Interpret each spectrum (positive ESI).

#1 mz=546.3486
* 73.0649 -> 15,
* 87.0434 -> 101 <C4H7O2+>,
* 89.0592 -> 263 <C4H9O2+>,
* 103.0382 -> 56 <C4H7O3+>,
* 103.0753 -> 28,
* 107.0701 -> 23,
* 115.0755 -> 18,
* 117.0553 -> 16,
* 117.0908 -> 25,
* 131.0697 -> 35,
* 133.0854 -> 262,
* 159.1010 -> 999 <C8H15O3+>,
* 163.0969 -> 25,
* 175.0968 -> 27,
* 177.1113 -> 65 <C8H17O4+>,
* 203.1280 -> 25,
* 211.1468 -> 10,
* 235.1174 -> 17
-> C24H52NO12+; most likely C24H48O12 as [M+NH4]+. No structure assigned. Likely class: Carboxylic acids and derivatives. It comes off at 6.1 min.
Ranked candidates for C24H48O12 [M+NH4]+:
  CCCCOC(=O)COCCOCCOCCOCCOCCOCCOCCOCCOCCO (in silico) (10%)
  other (90%)

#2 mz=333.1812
* 124.0752 -> 18,
* 134.0708 -> 17,
* 146.0964 -> 11,
* 148.0752 -> 298 <C9H10NO+ (loss of C9H15NO3)>,
* 149.0772 -> 12,
* 178.0861 -> 13,
* 180.1014 -> 999 <C10H14NO2+ (loss of C8H11NO2)>,
* 181.1049 -> 50,
* 194.0805 -> 38,
* 208.0963 -> 589 <C11H14NO3+ (loss of C7H11NO)>,
* 209.1000 -> 38,
* 231.1503 -> 22,
* 259.1478 -> 17,
* 273.1595 -> 170 <C16H21N2O2+ (loss of C2H4O2)>,
* 283.1438 -> 18,
* 287.1656 -> 12,
* 291.1705 -> 15,
* 301.1180 -> 24,
* 301.1522 -> 85 <C17H21N2O3+ (loss of CH4O)>,
* 305.1856 -> 20,
* 315.1841 -> 24,
* 316.1567 -> 20,
* 316.1901 -> 12,
* 316.2275 -> 15
-> C18H25N2O4+; most likely C18H24N2O4 as [M+H]+. No structure assigned. It comes off at 6.1 min.

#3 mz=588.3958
* 87.0435 -> 17,
* 89.0592 -> 131 <C4H9O2+>,
* 117.0541 -> 15,
* 129.0904 -> 999 <C7H13O2+>,
* 130.0937 -> 110,
* 131.0697 -> 16,
* 133.0854 -> 117,
* 139.1112 -> 12,
* 173.1164 -> 21,
* 177.1115 -> 24,
* 183.1374 -> 26
-> C27H58NO12+; most likely C27H54O12 as [M+NH4]+. No structure assigned. It comes off at 6.3 min.

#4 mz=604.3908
* 87.0436 -> 16,
* 89.0592 -> 123 <C4H9O2+>,
* 129.0905 -> 999 <C7H13O2+>,
* 130.0938 -> 52,
* 133.0854 -> 133,
* 145.0855 -> 11,
* 173.1167 -> 30,
* 177.1117 -> 27,
* 357.1800 -> 21
-> C27H58NO13+; most likely C27H54O13 as [M+NH4]+. No structure assigned. It comes off at 6.3 min.
Ranked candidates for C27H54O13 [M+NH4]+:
  CCC(C)C(=O)OCCOCCOCCOCCOCCOCCOCCOCCOCCOCCOCCO (23%)
  CC(C)CC(=O)OCCOCCOCCOCCOCCOCCOCCOCCOCCOCCOCCO (in silico) (6%)
  CCCCC(=O)OCCOCCOCCOCCOCCOCCOCCOCCOCCOCCOCCO (in silico) (5%)
  other (66%)

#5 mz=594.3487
* 87.0436 -> 11,
* 89.0593 -> 106 <C4H9O2+>,
* 91.0538 -> 30,
* 117.0697 -> 12,
* 133.0856 -> 121,
* 163.0750 -> 999 <C10H11O2+>,
* 177.1118 -> 25,
* 207.1015 -> 19
-> C28H52NO12+; most likely C28H48O12 as [M+NH4]+. No structure assigned. Likely class: Benzene and substituted derivatives. It comes off at 6.4 min.
Ranked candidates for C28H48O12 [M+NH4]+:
  O=C(Cc1ccccc1)OCCOCCOCCOCCOCCOCCOCCOCCOCCOCCO (in silico) (21%)
  O=C(CCOCCOCCOCCOCCOCCOCCOCCOCCOCCO)OCc1ccccc1 (4%)
  other (75%)

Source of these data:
Source given for the study: environmental samples
Mass spectrometer: LTQ Orbitrap Elite
Preparation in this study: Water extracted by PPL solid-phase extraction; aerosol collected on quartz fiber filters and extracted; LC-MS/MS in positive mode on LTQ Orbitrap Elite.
Sample: method: LC-MS/MS positive mode, LTQ Orbitrap Elite; setting: river water (Tijuana River); latitude and longitude as deposited: 32.55 N, 117.08 W; extract: PPL solid-phase extraction; material: seawater or river water; site: Tijuana River
Dataset: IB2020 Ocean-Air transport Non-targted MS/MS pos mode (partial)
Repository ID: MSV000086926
